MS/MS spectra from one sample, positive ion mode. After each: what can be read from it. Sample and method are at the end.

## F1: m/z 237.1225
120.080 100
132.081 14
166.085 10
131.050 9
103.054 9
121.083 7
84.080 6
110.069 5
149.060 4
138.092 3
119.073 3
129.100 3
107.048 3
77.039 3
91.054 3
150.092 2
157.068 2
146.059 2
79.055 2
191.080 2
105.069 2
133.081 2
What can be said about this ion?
Ion C12H17N2O3+, likely [M+H]+ of C12H16N2O3; structure open. Likely class: Carboxylic acids and derivatives. (p = 0.94). Eluted at 0.9 min.
Assigned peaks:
m/z 84.080 C5H10N+
m/z 103.054 C8H7+
m/z 120.080 C8H10N+
m/z 132.081 C9H10N+
m/z 166.085 C9H12NO2+
Chance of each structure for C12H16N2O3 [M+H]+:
0.14 2-(ethylcarbamoylamino)-3-phenylpropanoic acid, CCNC(=O)NC(Cc1ccccc1)C(=O)O
0.11 Ala-phe, CC(N)C(=O)NC(Cc1ccccc1)C(=O)O
0.05 beta-Ala-Phe, NCCC(=O)NC(Cc1ccccc1)C(=O)O
0.70 something else

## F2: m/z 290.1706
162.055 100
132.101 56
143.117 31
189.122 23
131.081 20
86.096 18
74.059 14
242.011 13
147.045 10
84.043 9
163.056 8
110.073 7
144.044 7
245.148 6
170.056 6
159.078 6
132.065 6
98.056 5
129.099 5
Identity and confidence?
Ion C12H24N3O5+, likely [M+H]+ of C12H23N3O5; structure open. (p = 0.96). Eluted at 1.0 min.
Assigned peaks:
m/z 74.059 C3H8NO+
m/z 84.043 C4H6NO+
m/z 86.096 C5H12N+
m/z 131.081 C5H11N2O2+
m/z 132.065 C5H10NO3+
m/z 132.101 C6H14NO2+
m/z 143.117 C7H15N2O+
m/z 144.044 C9H6NO+
m/z 162.055 C9H8NO2+
m/z 189.122 C8H17N2O3+
m/z 245.148 C11H21N2O4+
Chance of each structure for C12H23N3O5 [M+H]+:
0.07 Thr-Gly-Ile, CCC(C)C(NC(=O)CNC(=O)C(N)C(C)O)C(=O)O
0.06 Thr-Gly-Leu, CC(C)CC(NC(=O)CNC(=O)C(N)C(C)O)C(=O)O
0.87 something else

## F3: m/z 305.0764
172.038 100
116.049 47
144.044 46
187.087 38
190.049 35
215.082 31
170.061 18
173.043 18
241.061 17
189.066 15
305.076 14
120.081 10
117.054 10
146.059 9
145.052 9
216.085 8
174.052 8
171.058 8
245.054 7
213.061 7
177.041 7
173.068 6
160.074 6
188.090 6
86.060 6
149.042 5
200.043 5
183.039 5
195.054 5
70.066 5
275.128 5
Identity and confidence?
Ion C14H13N2O6+, likely [M+H]+ of C14H12N2O6; structure open. Likely class: Carboxylic acids and derivatives. (p = 0.96). Eluted at 1.3 min.
Assigned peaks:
m/z 86.060 C4H8NO+
m/z 116.049 C8H6N+
m/z 120.081 C8H10N+
m/z 144.044 C9H6NO+
m/z 146.059 C9H8NO+
m/z 172.038 C10H6NO2+
m/z 183.039 C7H7N2O4+
m/z 187.087 C11H11N2O+
m/z 189.066 C10H9N2O2+
m/z 190.049 C10H8NO3+
m/z 195.054 C12H7N2O+
m/z 215.082 C12H11N2O2+
m/z 241.061 C13H9N2O3+
m/z 245.054 C12H9N2O4+
m/z 305.076 C14H13N2O6+ precursor
Chance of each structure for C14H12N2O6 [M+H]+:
0.30 2-(2-oxo-1,2-dihydroquinoline-4-carboxamido)succinic acid, O=C(O)CC(NC(=O)c1cc(O)nc2ccccc12)C(=O)O
0.70 something else

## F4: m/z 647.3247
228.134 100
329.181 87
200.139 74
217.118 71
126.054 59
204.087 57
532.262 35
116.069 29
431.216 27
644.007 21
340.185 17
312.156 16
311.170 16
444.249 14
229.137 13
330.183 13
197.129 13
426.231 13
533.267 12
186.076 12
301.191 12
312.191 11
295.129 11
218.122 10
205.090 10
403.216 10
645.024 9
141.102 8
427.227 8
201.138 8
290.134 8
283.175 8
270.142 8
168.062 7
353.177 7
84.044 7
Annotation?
Ion C27H47N6O12+, likely [M+H]+ of C27H46N6O12; structure open. (p = 0.99). Eluted at 2.0 min.
Assigned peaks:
m/z 84.044 C4H6NO+
m/z 116.069 C5H10NO2+
m/z 126.054 C6H8NO2+
m/z 141.102 C7H13N2O+
m/z 200.139 C9H18N3O2+
m/z 201.138 C13H17N2+
m/z 270.142 C12H20N3O4+
m/z 290.134 C11H20N3O6+
m/z 301.191 C18H25N2O2+
m/z 312.191 C15H26N3O4+
m/z 340.185 C16H26N3O5+
m/z 444.249 C24H34N3O5+
Chance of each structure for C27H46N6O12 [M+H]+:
0.14 CC(=O)NC1C(NC(=O)CC(N)C(=O)NC(CC(C)C)C(=O)NC(C(=O)N2CCCC2C(=O)O)C(C)O)OC(CO)C(O)C1O (in silico)
0.86 something else

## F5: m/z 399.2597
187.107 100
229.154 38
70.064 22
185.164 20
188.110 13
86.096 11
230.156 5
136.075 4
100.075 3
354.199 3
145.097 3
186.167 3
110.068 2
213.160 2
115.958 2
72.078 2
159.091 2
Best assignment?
Ion C19H35N4O5+, likely [M+H]+ of C19H34N4O5; structure open. Likely class: Polypeptides. (p = 0.95). Eluted at 2.1 min.
Assigned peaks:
m/z 70.064 C4H8N+
m/z 86.096 C5H12N+
m/z 185.164 C10H21N2O+
m/z 187.107 C8H15N2O3+
m/z 229.154 C11H21N2O3+
Chance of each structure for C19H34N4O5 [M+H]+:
0.06 CC(C)CC(N)C(=O)NC(C(=O)N1CCCC1C(=O)NC(C)C(=O)O)C(C)C (in silico)
0.04 CCC(C)C(N)C(=O)NC(C(=O)N1CCCC1C(=O)NC(C)C(=O)O)C(C)C (in silico)
0.04 CCC(C)C(NC(=O)C(N)C(C)C)C(=O)N1CCCC1C(=O)NC(C)C(=O)O (in silico)
0.86 something else

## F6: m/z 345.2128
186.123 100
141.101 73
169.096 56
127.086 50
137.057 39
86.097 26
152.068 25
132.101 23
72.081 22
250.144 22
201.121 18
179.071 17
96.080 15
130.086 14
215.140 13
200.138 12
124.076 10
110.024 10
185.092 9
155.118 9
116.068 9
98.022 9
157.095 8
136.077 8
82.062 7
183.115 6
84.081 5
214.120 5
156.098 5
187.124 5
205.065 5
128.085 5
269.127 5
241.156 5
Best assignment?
Ion C15H29N4O5+, likely [M+H]+ of C15H28N4O5; structure open. (p = 0.96). Eluted at 2.2 min.
Assigned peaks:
m/z 72.081 C4H10N+
m/z 84.081 C5H10N+
m/z 86.097 C5H12N+
m/z 96.080 C6H10N+
m/z 110.024 C5H4NO2+
m/z 127.086 C6H11N2O+
m/z 130.086 C6H12NO2+
m/z 132.101 C6H14NO2+
m/z 137.057 C6H7N3O+•
m/z 141.101 C7H13N2O+
m/z 152.068 C6H8N4O+•
m/z 155.118 C8H15N2O+
m/z 157.095 C7H13N2O2+
m/z 169.096 C8H13N2O2+
m/z 185.092 C8H13N2O3+
m/z 186.123 C8H16N3O2+
m/z 200.138 C9H18N3O2+
m/z 201.121 C9H17N2O3+
m/z 215.140 C13H17N3+•
Chance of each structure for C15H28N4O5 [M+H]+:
0.19 Asn-Val-Leu, CC(C)CC(NC(=O)C(NC(=O)C(N)CC(N)=O)C(C)C)C(=O)O
0.05 Asn-Val-Ile, CCC(C)C(NC(=O)C(NC(=O)C(N)CC(N)=O)C(C)C)C(=O)O
0.76 something else

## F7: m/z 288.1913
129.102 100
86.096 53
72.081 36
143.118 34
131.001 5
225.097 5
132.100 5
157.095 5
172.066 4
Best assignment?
Ion C13H26N3O4+, likely [M+H]+ of C13H25N3O4; structure open. Likely class: Carboxylic acids and derivatives. (p = 0.97). Eluted at 2.3 min.
Assigned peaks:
m/z 72.081 C4H10N+
m/z 86.096 C5H12N+
m/z 129.102 C6H13N2O+
Chance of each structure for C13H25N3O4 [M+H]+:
0.32 Gly-Val-Leu, CC(C)CC(NC(=O)C(NC(=O)CN)C(C)C)C(=O)O
0.07 Gly-Val-Ile, CCC(C)C(NC(=O)C(NC(=O)CN)C(C)C)C(=O)O
0.61 something else

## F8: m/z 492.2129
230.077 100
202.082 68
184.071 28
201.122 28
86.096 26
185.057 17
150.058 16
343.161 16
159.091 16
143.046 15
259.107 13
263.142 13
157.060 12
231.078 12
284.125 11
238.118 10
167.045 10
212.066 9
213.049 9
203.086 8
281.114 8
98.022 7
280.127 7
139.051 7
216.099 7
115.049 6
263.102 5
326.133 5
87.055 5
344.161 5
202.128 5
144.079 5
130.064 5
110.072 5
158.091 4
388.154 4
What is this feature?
Ion C19H34N5O8S+, likely [M+H]+ of C19H33N5O8S; structure open. Likely class: Polypeptides. (p = 0.98). Eluted at 2.3 min.
Assigned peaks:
m/z 86.096 C5H12N+
m/z 87.055 C3H7N2O+
m/z 98.022 C4H4NO2+
m/z 115.049 C4H7N2O2+
m/z 130.064 C9H8N+
m/z 143.046 C8H5N3+•
m/z 144.079 C10H10N+
m/z 150.058 C5H12NO2S+
m/z 157.060 C6H9N2O3+
m/z 158.091 C6H12N3O2+
m/z 159.091 C10H11N2+
m/z 167.045 C7H7N2O3+
m/z 184.071 C7H10N3O3+
m/z 201.122 C9H17N2O3+
m/z 202.082 C7H12N3O4+
m/z 212.066 C8H10N3O4+
m/z 213.049 C8H9N2O5+
m/z 230.077 C8H12N3O5+
m/z 238.118 C11H16N3O3+
m/z 263.102 C13H15N2O4+
m/z 280.127 C13H18N3O4+
m/z 284.125 C9H22N3O5S+
Chance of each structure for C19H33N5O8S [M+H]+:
0.12 CSCCC(NC(=O)C(CC(C)C)NC(=O)C(CC(=O)O)NC(=O)C(N)CC(N)=O)C(=O)O (in silico)
0.06 CCC(C)C(NC(=O)C(CC(=O)O)NC(=O)C(N)CC(N)=O)C(=O)NC(CCSC)C(=O)O (in silico)
0.82 something else

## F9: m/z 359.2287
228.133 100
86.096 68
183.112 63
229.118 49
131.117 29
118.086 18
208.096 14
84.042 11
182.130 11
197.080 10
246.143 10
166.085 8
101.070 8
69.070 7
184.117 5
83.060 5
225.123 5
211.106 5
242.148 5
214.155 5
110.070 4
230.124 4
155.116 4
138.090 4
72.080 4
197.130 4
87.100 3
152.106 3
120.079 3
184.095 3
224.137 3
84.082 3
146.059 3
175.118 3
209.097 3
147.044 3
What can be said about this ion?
Ion C16H31N4O5+, likely [M+H]+ of C16H30N4O5; structure open. Likely class: Carboxylic acids and derivatives. (p = 0.98). Eluted at 2.5 min.
Assigned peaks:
m/z 69.070 C5H9+
m/z 83.060 C4H7N2+
m/z 86.096 C5H12N+
m/z 101.070 C4H9N2O+
m/z 110.070 C5H8N3+
m/z 118.086 C5H12NO2+
m/z 131.117 C6H15N2O+
m/z 166.085 C9H12NO2+
m/z 183.112 C9H15N2O2+
m/z 197.080 C10H13O4+
m/z 211.106 C10H15N2O3+
m/z 214.155 C10H20N3O2+
m/z 225.123 C11H17N2O3+
m/z 228.133 C10H18N3O3+
m/z 229.118 C10H17N2O4+
m/z 242.148 C11H20N3O3+
m/z 246.143 C10H20N3O4+
Chance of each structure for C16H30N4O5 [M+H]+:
0.19 Ile-Gln-Val, CCC(C)C(N)C(=O)NC(CCC(N)=O)C(=O)NC(C(=O)O)C(C)C
0.09 Leu-Gln-Val, CC(C)CC(N)C(=O)NC(CCC(N)=O)C(=O)NC(C(=O)O)C(C)C
0.72 something else

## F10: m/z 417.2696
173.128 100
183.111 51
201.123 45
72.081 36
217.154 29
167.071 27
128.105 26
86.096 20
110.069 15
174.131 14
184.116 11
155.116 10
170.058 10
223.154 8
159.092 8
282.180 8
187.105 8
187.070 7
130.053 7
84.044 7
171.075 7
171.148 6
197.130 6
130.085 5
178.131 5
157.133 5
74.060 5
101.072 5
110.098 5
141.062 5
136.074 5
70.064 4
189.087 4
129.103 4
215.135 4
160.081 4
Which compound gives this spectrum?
Ion C19H37N4O6+, likely [M+H]+ of C19H36N4O6; structure open. (p = 0.95). Eluted at 2.6 min.
Assigned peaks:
m/z 70.064 C4H8N+
m/z 72.081 C4H10N+
m/z 74.060 C3H8NO+
m/z 84.044 C4H6NO+
m/z 86.096 C5H12N+
m/z 128.105 C7H14NO+
m/z 130.085 C6H12NO2+
m/z 136.074 C8H10NO+
m/z 157.133 C8H17N2O+
m/z 170.058 C11H8NO+
m/z 171.075 C7H11N2O3+
m/z 171.148 C9H19N2O+
m/z 173.128 C8H17N2O2+
m/z 183.111 C9H15N2O2+
m/z 187.070 C7H11N2O4+
m/z 189.087 C7H13N2O4+
m/z 197.130 C15H17+
m/z 201.123 C9H17N2O3+
m/z 217.154 C10H21N2O3+
m/z 282.180 C14H24N3O3+

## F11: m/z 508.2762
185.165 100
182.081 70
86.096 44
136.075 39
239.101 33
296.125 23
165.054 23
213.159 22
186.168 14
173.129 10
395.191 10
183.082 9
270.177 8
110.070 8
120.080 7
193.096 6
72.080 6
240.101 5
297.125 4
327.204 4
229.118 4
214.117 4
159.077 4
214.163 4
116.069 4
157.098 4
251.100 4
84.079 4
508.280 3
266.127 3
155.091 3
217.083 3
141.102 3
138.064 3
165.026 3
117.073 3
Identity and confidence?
Ion C24H38N5O7+, likely [M+H]+ of C24H37N5O7; structure open. Likely class: Polypeptides. (p = 0.99). Eluted at 2.6 min.
Assigned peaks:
m/z 72.080 C4H10N+
m/z 86.096 C5H12N+
m/z 110.070 C5H8N3+
m/z 120.080 C8H10N+
m/z 136.075 C8H10NO+
m/z 165.054 C9H9O3+
m/z 182.081 C9H12NO3+
m/z 185.165 C10H21N2O+
m/z 193.096 C10H13N2O2+
m/z 213.159 C11H21N2O2+
m/z 229.118 C10H17N2O4+
m/z 239.101 C11H15N2O4+
m/z 240.101 C15H14NO2+
m/z 270.177 C8H24N5O5+
m/z 296.125 C15H20O6+•
m/z 327.204 C20H27N2O2+
m/z 395.191 C18H27N4O6+
Chance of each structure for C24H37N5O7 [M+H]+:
0.08 CC(C)CC(N)C(=O)NC(C(=O)NCC(=O)NCC(=O)NC(Cc1ccc(O)cc1)C(=O)O)C(C)C (in silico)
0.03 CCC(C)C(N)C(=O)NC(C(=O)NCC(=O)NCC(=O)NC(Cc1ccc(O)cc1)C(=O)O)C(C)C (in silico)
0.89 something else

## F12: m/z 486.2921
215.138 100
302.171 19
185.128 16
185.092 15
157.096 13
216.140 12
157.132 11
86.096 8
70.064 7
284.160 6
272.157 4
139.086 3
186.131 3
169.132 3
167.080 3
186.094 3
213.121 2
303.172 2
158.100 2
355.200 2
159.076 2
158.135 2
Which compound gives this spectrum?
Ion C22H40N5O7+, likely [M+H]+ of C22H39N5O7; structure open. Likely class: Polypeptides. (p = 0.98). Eluted at 2.8 min.
Assigned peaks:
m/z 70.064 C4H8N+
m/z 86.096 C5H12N+
m/z 157.096 C7H13N2O2+
m/z 157.132 C8H17N2O+
m/z 185.092 C8H13N2O3+
m/z 185.128 C9H17N2O2+
m/z 215.138 C10H19N2O3+
m/z 284.160 C13H22N3O4+
Chance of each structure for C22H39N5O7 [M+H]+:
0.06 CC(C)CC(NC(=O)C(C)N)C(=O)NC(CO)C(=O)N1CCCC1C(=O)NC(C(=O)O)C(C)C (in silico)
0.06 CC(C)CC(N)C(=O)NC(C)C(=O)NC(CO)C(=O)N1CCCC1C(=O)NC(C(=O)O)C(C)C (in silico)
0.88 something else

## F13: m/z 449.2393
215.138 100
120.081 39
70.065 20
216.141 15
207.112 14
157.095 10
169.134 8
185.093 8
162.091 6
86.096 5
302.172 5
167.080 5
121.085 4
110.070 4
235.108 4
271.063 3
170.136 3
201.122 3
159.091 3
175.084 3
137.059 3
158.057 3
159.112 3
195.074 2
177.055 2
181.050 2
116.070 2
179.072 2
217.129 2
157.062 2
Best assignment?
Ion C22H33N4O6+, likely [M+H]+ of C22H32N4O6; structure open. Likely class: Polypeptides. (p = 0.98). Eluted at 2.9 min.
Assigned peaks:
m/z 70.065 C4H8N+
m/z 86.096 C5H12N+
m/z 110.070 C5H8N3+
m/z 120.081 C8H10N+
m/z 157.095 C7H13N2O2+
m/z 162.091 C10H12NO+
m/z 167.080 C8H11N2O2+
m/z 169.134 C9H17N2O+
m/z 207.112 C11H15N2O2+
m/z 215.138 C10H19N2O3+
Chance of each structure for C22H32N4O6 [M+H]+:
0.20 CC(C)C(NC(=O)C1CCCN1C(=O)C(CO)NC(=O)C(N)Cc1ccccc1)C(=O)O (in silico)
0.80 something else

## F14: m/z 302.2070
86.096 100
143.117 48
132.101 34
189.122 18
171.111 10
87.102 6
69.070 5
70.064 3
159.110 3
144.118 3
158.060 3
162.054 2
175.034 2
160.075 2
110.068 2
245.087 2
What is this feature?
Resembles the [M+H]+ spectrum of Leucylvaline (CC(C)CC(N)C(=O)NC(C(=O)O)C(C)C, m/z 231.1703); the precursor differs by +C3H5NO. Formula C14H27N3O4, [M+H]+. The scaffold is a hypothesis. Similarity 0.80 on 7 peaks. Eluted at 3.0 min.
Assigned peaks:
m/z 69.070 C5H9+
m/z 70.064 C4H8N+
m/z 86.096 C5H12N+
m/z 132.101 C6H14NO2+
m/z 143.117 C7H15N2O+
m/z 189.122 C8H17N2O3+

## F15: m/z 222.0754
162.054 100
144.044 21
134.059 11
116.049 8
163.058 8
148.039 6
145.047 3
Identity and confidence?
Ion C11H12NO4+, likely [M+H]+ of C11H11NO4; structure open. Likely class: Indoles and derivatives. (p = 0.99). Eluted at 3.0 min.
Assigned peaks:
m/z 116.049 C8H6N+
m/z 134.059 C8H8NO+
m/z 144.044 C9H6NO+
m/z 148.039 C8H6NO2+
m/z 162.054 C9H8NO2+
Chance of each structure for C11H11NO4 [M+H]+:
0.11 Methyl 5-hydroxyoxindole-3-acetate, COC(=O)CC1C(=O)Nc2ccc(O)cc21
0.05 3,5-dihydroxy-3-(2-oxopropyl)-1H-indol-2-one, CC(=O)CC1(O)C(=O)Nc2ccc(O)cc21
0.84 something else

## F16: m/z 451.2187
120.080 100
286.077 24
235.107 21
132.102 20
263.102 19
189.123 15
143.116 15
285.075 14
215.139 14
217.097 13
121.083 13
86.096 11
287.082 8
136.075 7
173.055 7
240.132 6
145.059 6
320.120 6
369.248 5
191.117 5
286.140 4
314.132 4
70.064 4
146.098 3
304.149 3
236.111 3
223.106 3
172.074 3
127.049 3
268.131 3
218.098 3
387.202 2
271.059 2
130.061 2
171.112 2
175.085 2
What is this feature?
Ion C21H31N4O7+, likely [M+H]+ of C21H30N4O7; structure open. Likely class: Polypeptides. (p = 0.99). Eluted at 3.1 min.
Assigned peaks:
m/z 86.096 C5H12N+
m/z 120.080 C8H10N+
m/z 132.102 C6H14NO2+
m/z 136.075 C8H10NO+
m/z 143.116 C7H15N2O+
m/z 145.059 C5H9N2O3+
m/z 173.055 C6H9N2O4+
m/z 189.123 C8H17N2O3+
m/z 191.117 C11H15N2O+
m/z 215.139 C10H19N2O3+
m/z 217.097 C12H13N2O2+
m/z 235.107 C12H15N2O3+
m/z 240.132 C11H18N3O3+
m/z 263.102 C13H15N2O4+
m/z 286.077 C11H14N2O7+•
Chance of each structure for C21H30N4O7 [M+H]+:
0.15 CC(C)CC(NC(=O)CNC(=O)C(CC(=O)O)NC(=O)C(N)Cc1ccccc1)C(=O)O (in silico)
0.06 CCC(C)C(NC(=O)CNC(=O)C(CC(=O)O)NC(=O)C(N)Cc1ccccc1)C(=O)O (in silico)
0.79 something else

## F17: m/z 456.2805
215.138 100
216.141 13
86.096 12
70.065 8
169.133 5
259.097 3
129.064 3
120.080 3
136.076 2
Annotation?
Ion C21H38N5O6+, likely [M+H]+ of C21H37N5O6; structure open. Likely class: Polypeptides. (p = 0.94). Eluted at 3.1 min.
Assigned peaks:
m/z 70.065 C4H8N+
m/z 86.096 C5H12N+
m/z 169.133 C9H17N2O+
m/z 215.138 C10H19N2O3+
Chance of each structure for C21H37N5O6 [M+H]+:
0.05 CC(C)CC(N)C(=O)NC(CCC(N)=O)C(=O)N1CCCC1C(=O)NC(C(=O)O)C(C)C (in silico)
0.05 CCC(C)C(N)C(=O)NC(CCC(N)=O)C(=O)N1CCCC1C(=O)NC(C(=O)O)C(C)C (in silico)
0.90 something else

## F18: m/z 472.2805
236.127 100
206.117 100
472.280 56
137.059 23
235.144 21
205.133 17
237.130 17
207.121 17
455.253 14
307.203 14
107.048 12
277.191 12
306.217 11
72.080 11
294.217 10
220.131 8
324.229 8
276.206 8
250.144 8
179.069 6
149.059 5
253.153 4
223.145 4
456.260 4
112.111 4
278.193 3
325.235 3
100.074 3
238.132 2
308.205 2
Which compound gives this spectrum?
Ion C26H38N3O5+, likely [M+H]+ of C26H37N3O5; structure open. Likely class: Phenols. (p = 0.93). Eluted at 3.2 min.
Assigned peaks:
m/z 72.080 C4H10N+
m/z 107.048 C7H7O+
m/z 137.059 C8H9O2+
m/z 149.059 C9H9O2+
m/z 179.069 C10H11O3+
m/z 205.133 C12H17N2O+
m/z 206.117 C12H16NO2+
m/z 220.131 C13H18NO2+
m/z 235.144 C13H19N2O2+
m/z 236.127 C13H18NO3+
m/z 253.153 C13H21N2O3+
m/z 276.206 C16H26N3O+
m/z 277.191 C16H25N2O2+
m/z 294.217 C16H28N3O2+
m/z 306.217 C17H28N3O2+
m/z 307.203 C22H27O+
m/z 324.229 C22H30NO+
m/z 455.253 C26H35N2O5+
m/z 472.280 C26H38N3O5+ precursor
Chance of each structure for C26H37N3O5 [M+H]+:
0.12 COc1cc(CCC(=O)NCCCN(CCCCN)C(=O)CCc2ccc(O)cc2)ccc1O (in silico)
0.05 COc1cc(CCC(=O)N(CCCCN)CCCNC(=O)CCc2ccc(O)cc2)ccc1O (in silico)
0.83 something else

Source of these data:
Species: Mus musculus
Mass spectrometer: maXis
Treatment: Salmonella infection
Extract: 50% methanol
Health: unhealthy (Salmonella infected)
Method: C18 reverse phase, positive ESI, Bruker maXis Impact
Time: day 11
Sex: male
Material: feces
Data set: SEED - Mouse Fecal Samples
